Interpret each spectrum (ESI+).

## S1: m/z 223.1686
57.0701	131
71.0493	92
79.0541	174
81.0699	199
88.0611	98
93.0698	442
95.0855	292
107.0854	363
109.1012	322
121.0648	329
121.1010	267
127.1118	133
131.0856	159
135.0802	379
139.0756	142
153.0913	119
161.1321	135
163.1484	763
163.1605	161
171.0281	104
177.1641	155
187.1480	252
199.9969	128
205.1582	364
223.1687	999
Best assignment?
The ion is C14H23O2+. It comes off at 739 s.
Annotated peaks: m/z 57.0701 C4H9+ (loss of C10H14O2); m/z 71.0493 C4H7O+ (loss of C10H16O); m/z 79.0541 C6H7+ (loss of C8H16O2); m/z 81.0699 C6H9+ (loss of C8H14O2); m/z 93.0698 C7H9+ (loss of C7H14O2); m/z 95.0855 C7H11+ (loss of C7H12O2); m/z 107.0854 C8H11+ (loss of C6H12O2); m/z 109.1012 C8H13+ (loss of C6H10O2); m/z 121.0648 C8H9O+ (loss of C6H14O); m/z 121.1010 C9H13+ (loss of C5H10O2); m/z 127.1118 C8H15O+ (loss of C6H8O); m/z 135.0802 C9H11O+ (loss of C5H12O); m/z 139.0756 C8H11O2+ (loss of C6H12); m/z 153.0913 C9H13O2+ (loss of C5H10); m/z 161.1321 C12H17+ (loss of C2H6O2); m/z 163.1484 C12H19+ (loss of C2H4O2); m/z 177.1641 C13H21+ (loss of CH2O2); m/z 187.1480 C14H19+ (loss of 2 H2O); m/z 205.1582 C14H21O+ (loss of H2O); m/z 223.1687 C14H23O2+ precursor

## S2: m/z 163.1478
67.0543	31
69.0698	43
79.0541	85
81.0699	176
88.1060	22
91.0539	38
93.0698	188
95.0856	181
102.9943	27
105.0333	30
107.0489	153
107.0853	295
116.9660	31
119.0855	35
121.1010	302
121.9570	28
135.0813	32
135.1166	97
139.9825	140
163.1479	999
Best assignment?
The ion is C12H19+. It comes off at 783 s.
Annotated peaks: m/z 67.0543 C5H7+ (loss of C7H12); m/z 69.0698 C5H9+ (loss of C7H10); m/z 79.0541 C6H7+ (loss of C6H12); m/z 81.0699 C6H9+ (loss of C6H10); m/z 91.0539 C7H7+ (loss of C5H12); m/z 93.0698 C7H9+ (loss of C5H10); m/z 95.0856 C7H11+ (loss of C5H8); m/z 107.0853 C8H11+ (loss of C4H8); m/z 119.0855 C9H11+ (loss of C3H8); m/z 121.1010 C9H13+ (loss of C3H6); m/z 135.1166 C10H15+ (loss of C2H4); m/z 163.1479 C12H19+ precursor

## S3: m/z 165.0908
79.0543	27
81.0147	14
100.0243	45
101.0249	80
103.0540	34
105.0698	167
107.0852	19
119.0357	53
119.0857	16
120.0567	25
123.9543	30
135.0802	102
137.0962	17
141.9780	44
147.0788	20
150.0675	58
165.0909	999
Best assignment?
The ion is C10H13O2+. It comes off at 765 s.
Annotated peaks: m/z 79.0543 C6H7+ (loss of C4H6O2); m/z 103.0540 C8H7+ (loss of C2H6O2); m/z 105.0698 C8H9+ (loss of C2H4O2); m/z 107.0852 C8H11+ (loss of C2H2O2); m/z 119.0857 C9H11+ (loss of CH2O2); m/z 120.0567 C8H8O+•; m/z 135.0802 C9H11O+ (loss of CH2O); m/z 137.0962 C9H13O+ (loss of CO); m/z 150.0675 C9H10O2+•; m/z 165.0909 C10H13O2+ precursor

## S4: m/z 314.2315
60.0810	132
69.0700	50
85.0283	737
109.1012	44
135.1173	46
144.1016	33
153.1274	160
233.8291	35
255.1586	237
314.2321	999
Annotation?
CAR 10:1, C17H32NO4, [M]+ (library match). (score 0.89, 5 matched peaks). It comes off at 743 s.
Annotated peaks: m/z 60.0810 C3H10N+; m/z 85.0283 C4H5O2+; m/z 135.1173 C10H15+ (loss of C7H17NO4); m/z 153.1274 C10H17O+ (loss of C7H15NO3); m/z 255.1586 C14H23O4+ (loss of C3H9N); m/z 314.2321 C17H32NO4+ precursor

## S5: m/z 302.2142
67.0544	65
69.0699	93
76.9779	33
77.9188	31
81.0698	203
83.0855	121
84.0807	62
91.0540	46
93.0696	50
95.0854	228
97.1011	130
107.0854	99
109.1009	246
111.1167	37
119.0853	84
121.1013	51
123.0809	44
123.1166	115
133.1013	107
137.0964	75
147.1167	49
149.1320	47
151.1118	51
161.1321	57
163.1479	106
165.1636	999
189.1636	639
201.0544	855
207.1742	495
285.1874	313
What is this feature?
The ion is C16H32NO2S+. It comes off at 804 s.
Annotated peaks: m/z 67.0544 C5H7+; m/z 69.0699 C5H9+; m/z 81.0698 C6H9+; m/z 83.0855 C6H11+; m/z 84.0807 C5H10N+; m/z 91.0540 C7H7+; m/z 93.0696 C7H9+; m/z 95.0854 C7H11+; m/z 97.1011 C7H13+; m/z 107.0854 C8H11+ (loss of C8H21NO2S); m/z 109.1009 C8H13+ (loss of C8H19NO2S); m/z 119.0853 C9H11+ (loss of C7H21NO2S); m/z 121.1013 C9H13+ (loss of C7H19NO2S); m/z 123.0809 C8H11O+ (loss of C8H21NOS); m/z 123.1166 C9H15+ (loss of C7H17NO2S); m/z 133.1013 C10H13+ (loss of C6H19NO2S); m/z 137.0964 C9H13O+ (loss of C7H19NOS); m/z 147.1167 C11H15+ (loss of C5H17NO2S); m/z 149.1320 C11H17+ (loss of C5H15NO2S); m/z 151.1118 C10H15O+ (loss of C6H17NOS); m/z 161.1321 C12H17+ (loss of C4H15NO2S); m/z 163.1479 C12H19+ (loss of C4H13NO2S); m/z 165.1636 C12H21+ (loss of C4H11NO2S); m/z 189.1636 C14H21+ (loss of C2H11NO2S); m/z 207.1742 C14H23O+ (loss of C2H9NOS); m/z 285.1874 C16H29O2S+ (loss of NH3)

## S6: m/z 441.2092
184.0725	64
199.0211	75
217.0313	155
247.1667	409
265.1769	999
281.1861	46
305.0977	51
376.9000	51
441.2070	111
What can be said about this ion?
C20H34NaO9+; most likely C20H34O9 as [M+Na]+. No structure assigned. It comes off at 796 s.
Annotated peaks: m/z 199.0211 C6H8NaO6+; m/z 217.0313 C6H10NaO7+; m/z 247.1667 C14H24NaO2+ (loss of C6H10O7); m/z 265.1769 C14H26NaO3+ (loss of C6H8O6); m/z 441.2070 C20H34NaO9+ precursor

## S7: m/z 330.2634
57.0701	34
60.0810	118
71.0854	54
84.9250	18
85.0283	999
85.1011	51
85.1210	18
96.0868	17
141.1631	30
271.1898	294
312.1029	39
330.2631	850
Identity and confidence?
acylcarnitine; CAR 11:0; C18H35NO4; [M+H]+. The spectrum gives chain length, not branching or attachment site. It comes off at 799 s.
Annotated peaks: m/z 60.0810 C3H10N+; m/z 71.0854 C5H11+; m/z 85.0283 C4H5O2+; m/z 85.1011 C6H13+; m/z 271.1898 C15H27O4+ (loss of C3H9N); m/z 330.2631 C18H36NO4+ precursor

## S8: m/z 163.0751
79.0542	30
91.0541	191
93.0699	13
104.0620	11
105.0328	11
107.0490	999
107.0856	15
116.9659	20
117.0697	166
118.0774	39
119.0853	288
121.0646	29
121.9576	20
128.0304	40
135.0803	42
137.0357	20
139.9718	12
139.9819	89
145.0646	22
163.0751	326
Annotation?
The ion is C10H11O2+. It comes off at 738 s.
Annotated peaks: m/z 91.0541 C7H7+ (loss of C3H4O2); m/z 107.0490 C7H7O+ (loss of C3H4O); m/z 117.0697 C9H9+ (loss of CH2O2); m/z 119.0853 C9H11+ (loss of CO2); m/z 135.0803 C9H11O+ (loss of CO); m/z 163.0751 C10H11O2+ precursor

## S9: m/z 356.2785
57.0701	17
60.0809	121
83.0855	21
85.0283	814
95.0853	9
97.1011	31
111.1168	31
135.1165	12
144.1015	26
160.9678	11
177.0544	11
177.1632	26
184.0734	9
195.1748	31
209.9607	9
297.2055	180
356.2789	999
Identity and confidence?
CAR 13:1, C20H37NO4, [M+H]+; acylcarnitine by its class-specific fragments. It comes off at 808 s.
Annotated peaks: m/z 60.0809 C3H10N+; m/z 85.0283 C4H5O2+; m/z 297.2055 C17H29O4+ (loss of C3H9N); m/z 356.2789 C20H38NO4+ precursor

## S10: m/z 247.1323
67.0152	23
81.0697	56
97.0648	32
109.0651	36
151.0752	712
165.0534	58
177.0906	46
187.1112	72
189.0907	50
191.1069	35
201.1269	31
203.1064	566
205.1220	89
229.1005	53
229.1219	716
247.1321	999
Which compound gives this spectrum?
The ion is C15H19O3+. Class: Benzopyrans. It comes off at 793 s.
Ranked candidates for C15H20O4 [M+H-H2O]+: Gamma-CEHC, Cc1c(O)cc2c(c1C)OC(C)(CCC(=O)O)CC2: 0.30; Cc1cc2c(c(C)c1O)CCC(C)(CCC(=O)O)O2: 0.06; Cc1cc(O)c(C)c2c1OC(C)(CCC(=O)O)CC2: 0.04; not listed: 0.60
Annotated peaks: m/z 81.0697 C6H9+ (loss of C9H10O3); m/z 97.0648 C6H9O+ (loss of C9H10O2); m/z 109.0651 C7H9O+ (loss of C8H10O2); m/z 151.0752 C9H11O2+ (loss of C6H8O); m/z 177.0906 C11H13O2+ (loss of C4H6O); m/z 187.1112 C13H15O+ (loss of C2H4O2); m/z 189.0907 C12H13O2+ (loss of C3H6O); m/z 191.1069 C12H15O2+ (loss of C3H4O); m/z 201.1269 C14H17O+ (loss of CH2O2); m/z 203.1064 C13H15O2+ (loss of C2H4O); m/z 205.1220 C13H17O2+ (loss of C2H2O); m/z 229.1219 C15H17O2+ (loss of H2O); m/z 247.1321 C15H19O3+ precursor

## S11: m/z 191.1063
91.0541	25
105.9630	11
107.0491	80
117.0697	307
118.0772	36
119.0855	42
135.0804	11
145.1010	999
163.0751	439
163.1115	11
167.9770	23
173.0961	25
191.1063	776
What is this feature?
The ion is C12H15O2+. Possibly formed in the source. It comes off at 735 s.
Annotated peaks: m/z 107.0491 C7H7O+ (loss of C5H8O); m/z 117.0697 C9H9+ (loss of C3H6O2); m/z 119.0855 C9H11+ (loss of C3H4O2); m/z 145.1010 C11H13+ (loss of CH2O2); m/z 163.0751 C10H11O2+ (loss of C2H4); m/z 191.1063 C12H15O2+ precursor

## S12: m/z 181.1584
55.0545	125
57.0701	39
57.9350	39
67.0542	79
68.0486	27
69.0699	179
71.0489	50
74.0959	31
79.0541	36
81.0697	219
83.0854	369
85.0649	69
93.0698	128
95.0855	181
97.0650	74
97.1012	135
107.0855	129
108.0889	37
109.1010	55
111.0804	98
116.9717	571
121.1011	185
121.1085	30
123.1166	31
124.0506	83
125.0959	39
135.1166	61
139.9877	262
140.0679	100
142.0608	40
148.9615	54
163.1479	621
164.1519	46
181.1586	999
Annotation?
The ion is C12H21O+. It comes off at 783 s.
Annotated peaks: m/z 55.0545 C4H7+ (loss of C8H14O); m/z 57.0701 C4H9+ (loss of C8H12O); m/z 67.0542 C5H7+ (loss of C7H14O); m/z 69.0699 C5H9+ (loss of C7H12O); m/z 71.0489 C4H7O+ (loss of C8H14); m/z 79.0541 C6H7+ (loss of C6H14O); m/z 81.0697 C6H9+ (loss of C6H12O); m/z 83.0854 C6H11+ (loss of C6H10O); m/z 85.0649 C5H9O+ (loss of C7H12); m/z 93.0698 C7H9+ (loss of C5H12O); m/z 95.0855 C7H11+ (loss of C5H10O); m/z 97.0650 C6H9O+ (loss of C6H12); m/z 97.1012 C7H13+ (loss of C5H8O); m/z 107.0855 C8H11+ (loss of C4H10O); m/z 109.1010 C8H13+ (loss of C4H8O); m/z 111.0804 C7H11O+ (loss of C5H10); m/z 121.1011 C9H13+ (loss of C3H8O); m/z 123.1166 C9H15+ (loss of C3H6O); m/z 125.0959 C8H13O+ (loss of C4H8); m/z 135.1166 C10H15+ (loss of C2H6O); m/z 163.1479 C12H19+ (loss of H2O); m/z 181.1586 C12H21O+ precursor

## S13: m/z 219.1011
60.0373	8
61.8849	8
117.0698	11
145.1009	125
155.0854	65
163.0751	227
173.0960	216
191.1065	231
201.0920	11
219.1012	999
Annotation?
The ion is C13H15O3+. It comes off at 741 s.
Ranked candidates for C13H16O4 [M+H-H2O]+: Ibuprofen carboxy acid, CC(Cc1ccc(C(C)C(=O)O)cc1)C(=O)O: 0.30; not listed: 0.70
Annotated peaks: m/z 117.0698 C9H9+ (loss of C4H6O3); m/z 145.1009 C11H13+ (loss of C2H2O3); m/z 155.0854 C12H11+ (loss of CH2O2 + H2O); m/z 163.0751 C10H11O2+ (loss of C3H4O); m/z 173.0960 C12H13O+ (loss of CH2O2); m/z 191.1065 C12H15O2+ (loss of CO); m/z 219.1012 C13H15O3+ precursor

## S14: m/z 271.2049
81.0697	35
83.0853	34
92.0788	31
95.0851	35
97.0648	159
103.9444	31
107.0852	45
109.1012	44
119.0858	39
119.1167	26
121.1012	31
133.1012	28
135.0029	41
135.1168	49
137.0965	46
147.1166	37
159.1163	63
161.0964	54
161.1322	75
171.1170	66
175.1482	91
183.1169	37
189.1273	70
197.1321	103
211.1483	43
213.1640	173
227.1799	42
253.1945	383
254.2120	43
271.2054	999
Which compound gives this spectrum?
The ion is C19H27O+. It comes off at 788 s.
Annotated peaks: m/z 81.0697 C6H9+ (loss of C13H18O); m/z 83.0853 C6H11+ (loss of C13H16O); m/z 95.0851 C7H11+ (loss of C12H16O); m/z 97.0648 C6H9O+ (loss of C13H18); m/z 107.0852 C8H11+ (loss of C11H16O); m/z 109.1012 C8H13+ (loss of C11H14O); m/z 119.0858 C9H11+ (loss of C10H16O); m/z 121.1012 C9H13+ (loss of C10H14O); m/z 133.1012 C10H13+ (loss of C9H14O); m/z 135.1168 C10H15+ (loss of C9H12O); m/z 137.0965 C9H13O+ (loss of C10H14); m/z 147.1166 C11H15+ (loss of C8H12O); m/z 159.1163 C12H15+ (loss of C7H12O); m/z 161.0964 C11H13O+ (loss of C8H14); m/z 161.1322 C12H17+ (loss of C7H10O); m/z 171.1170 C13H15+ (loss of C6H12O); m/z 175.1482 C13H19+ (loss of C6H8O); m/z 183.1169 C14H15+ (loss of C5H12O); m/z 189.1273 C13H17O+ (loss of C6H10); m/z 197.1321 C15H17+ (loss of C4H10O); m/z 211.1483 C16H19+ (loss of C3H8O); m/z 213.1640 C16H21+ (loss of C3H6O); m/z 227.1799 C17H23+ (loss of C2H4O); m/z 253.1945 C19H25+ (loss of H2O); m/z 271.2054 C19H27O+ precursor

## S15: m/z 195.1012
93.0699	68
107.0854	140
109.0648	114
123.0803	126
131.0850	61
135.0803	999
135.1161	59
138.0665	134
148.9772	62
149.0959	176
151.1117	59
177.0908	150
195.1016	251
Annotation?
The ion is C11H15O3+. It comes off at 764 s.
Annotated peaks: m/z 93.0699 C7H9+ (loss of C4H6O3); m/z 107.0854 C8H11+ (loss of C3H4O3); m/z 109.0648 C7H9O+ (loss of C4H6O2); m/z 123.0803 C8H11O+ (loss of C3H4O2); m/z 131.0850 C10H11+ (loss of CH2O2 + H2O); m/z 135.0803 C9H11O+ (loss of C2H4O2); m/z 138.0665 C8H10O2+•; m/z 149.0959 C10H13O+ (loss of CH2O2); m/z 151.1117 C10H15O+ (loss of CO2); m/z 177.0908 C11H13O2+ (loss of H2O); m/z 195.1016 C11H15O3+ precursor

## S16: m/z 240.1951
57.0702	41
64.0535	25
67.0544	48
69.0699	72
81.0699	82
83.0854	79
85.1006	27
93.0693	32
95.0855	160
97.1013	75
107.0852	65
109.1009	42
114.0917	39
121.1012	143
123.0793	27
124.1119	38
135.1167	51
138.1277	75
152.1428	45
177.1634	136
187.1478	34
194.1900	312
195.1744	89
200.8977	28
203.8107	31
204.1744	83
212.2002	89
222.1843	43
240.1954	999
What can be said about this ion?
The ion is C14H26NO2+. It comes off at 807 s.
Ranked candidates: 14-amino-14-oxotetradecanoic acid, NC(=O)CCCCCCCCCCCCC(=O)O as [M+H-H2O]+ (in silico): 0.11; azacyclopentadecane-2,15-dione, O=C1CCCCCCCCCCCCC(=O)N1 as [M+H]+: 0.09; 13-cyanotridecanoic acid, N#CCCCCCCCCCCCCC(=O)O as [M+H]+: 0.05; not listed: 0.75
Annotated peaks: m/z 57.0702 C4H9+ (loss of C10H17NO2); m/z 67.0544 C5H7+ (loss of C9H19NO2); m/z 69.0699 C5H9+ (loss of C9H17NO2); m/z 81.0699 C6H9+ (loss of C8H17NO2); m/z 83.0854 C6H11+ (loss of C8H15NO2); m/z 85.1006 C6H13+ (loss of C8H13NO2); m/z 93.0693 C7H9+ (loss of C7H17NO2); m/z 95.0855 C7H11+ (loss of C7H15NO2); m/z 97.1013 C7H13+ (loss of C7H13NO2); m/z 107.0852 C8H11+ (loss of C6H15NO2); m/z 109.1009 C8H13+ (loss of C6H13NO2); m/z 114.0917 C6H12NO+ (loss of C8H14O); m/z 121.1012 C9H13+ (loss of C5H13NO2); m/z 124.1119 C8H14N+ (loss of C6H12O2); m/z 135.1167 C10H15+ (loss of C4H11NO2); m/z 138.1277 C9H16N+ (loss of C5H10O2); m/z 152.1428 C10H18N+ (loss of C4H8O2); m/z 177.1634 C13H21+ (loss of CH5NO2); m/z 187.1478 C14H19+ (loss of 2 H2O + NH3); m/z 194.1900 C13H24N+ (loss of CH2O2); m/z 195.1744 C13H23O+ (loss of CH3NO); m/z 204.1744 C14H22N+ (loss of 2 H2O); m/z 212.2002 C13H26NO+ (loss of CO); m/z 222.1843 C14H24NO+ (loss of H2O); m/z 240.1954 C14H26NO2+ precursor

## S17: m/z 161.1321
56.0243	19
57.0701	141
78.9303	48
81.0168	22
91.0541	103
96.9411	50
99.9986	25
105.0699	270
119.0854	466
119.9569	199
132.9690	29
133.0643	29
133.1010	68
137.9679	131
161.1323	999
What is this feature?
The ion is C12H17+. Class: Benzene and substituted derivatives. It comes off at 808 s.
Ranked candidates: 1-[4-(2-methylpropyl)phenyl]ethan-1-ol, CC(C)Cc1ccc(C(C)O)cc1 as [M+H-H2O]+: 0.37; 1-ethenyl-4-(2-methylpropyl)benzene, C=Cc1ccc(CC(C)C)cc1 as [M+H]+: 0.03; not listed: 0.60
Annotated peaks: m/z 57.0701 C4H9+ (loss of C8H8); m/z 91.0541 C7H7+ (loss of C5H10); m/z 105.0699 C8H9+ (loss of C4H8); m/z 119.0854 C9H11+ (loss of C3H6); m/z 133.1010 C10H13+ (loss of C2H4); m/z 161.1323 C12H17+ precursor

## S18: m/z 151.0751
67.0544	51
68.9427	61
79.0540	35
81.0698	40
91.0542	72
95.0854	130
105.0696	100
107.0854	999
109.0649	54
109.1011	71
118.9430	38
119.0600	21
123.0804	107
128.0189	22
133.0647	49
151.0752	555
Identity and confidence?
C9H11O2+; most likely C9H10O2 as [M+H]+. No structure assigned. It comes off at 799 s.
Ranked candidates for C9H10O2 [M+H]+: 3,4-Dimethylbenzoic acid, Cc1ccc(C(=O)O)cc1C: 0.22; Hydrocinnamic acid, O=C(O)CCc1ccccc1: 0.09; 3,5-dimethylbenzoic acid, Cc1cc(C)cc(C(=O)O)c1: 0.08; 2,3-dimethylbenzoic acid, Cc1cccc(C(=O)O)c1C: 0.07; 2,4-dimethylbenzoic acid, Cc1ccc(C(=O)O)c(C)c1: 0.05; not listed: 0.49
Annotated peaks: m/z 67.0544 C5H7+ (loss of C4H4O2); m/z 81.0698 C6H9+ (loss of C3H2O2); m/z 91.0542 C7H7+ (loss of C2H4O2); m/z 95.0854 C7H11+ (loss of C2O2); m/z 105.0696 C8H9+ (loss of CH2O2); m/z 107.0854 C8H11+ (loss of CO2); m/z 109.0649 C7H9O+ (loss of C2H2O); m/z 123.0804 C8H11O+ (loss of CO); m/z 133.0647 C9H9O+ (loss of H2O); m/z 151.0752 C9H11O2+ precursor

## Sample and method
Organism: Homo sapiens
Method: LC-MS/MS positive, data-dependent MS2 setting IE2
Material: plasma (reference material SRM 1950)
Project: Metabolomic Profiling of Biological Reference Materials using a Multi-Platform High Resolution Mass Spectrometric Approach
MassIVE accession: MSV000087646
